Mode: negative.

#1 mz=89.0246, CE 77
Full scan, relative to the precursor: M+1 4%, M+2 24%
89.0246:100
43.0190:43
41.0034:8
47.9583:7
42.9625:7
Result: Composition C3H5O3-; not identified further. Retention 1064 s.
Fragment ions: m/z 89.0246 precursor; m/z 43.0190 C2H3O-; m/z 41.0034 C2HO-

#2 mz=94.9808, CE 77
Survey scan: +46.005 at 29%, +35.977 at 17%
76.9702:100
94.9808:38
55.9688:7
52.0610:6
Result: Composition CH3O3S-; not identified further. Retention 1065 s.
Possible structures for CH4O3S [M-H]- (probability): C=S(=O)(O)O: 0.08; Methanesulfonic acid, CS(=O)(=O)O: 0.06; hydroxymethanesulfinic acid, O=S(O)CO: 0.03; not listed: 0.83
Fragment ions: m/z 94.9808 precursor; m/z 76.9702 CHO2S-

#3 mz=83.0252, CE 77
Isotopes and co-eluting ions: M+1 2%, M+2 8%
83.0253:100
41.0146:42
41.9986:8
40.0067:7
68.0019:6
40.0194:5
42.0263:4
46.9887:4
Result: Ion C3H3N2O-, likely [M-H]- of C3H4N2O; structure open. Retention 1066 s.
Possible structures for C3H4N2O [M-H]- (probability): N-cyanoacetamide, CC(=O)NC#N: 0.31; not listed: 0.69
Fragment ions: m/z 83.0253 precursor; m/z 68.0019 C2N2O-•; m/z 41.9986 CNO-; m/z 40.0194 C2H2N-

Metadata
Organism: Escherichia coli
MS platform: Thermo Orbitrap Exploris 240
Sample metadata: time: 4 h; dose: 4x MIC; material: bacterial cell pellet; strain: clinical isolate
Title: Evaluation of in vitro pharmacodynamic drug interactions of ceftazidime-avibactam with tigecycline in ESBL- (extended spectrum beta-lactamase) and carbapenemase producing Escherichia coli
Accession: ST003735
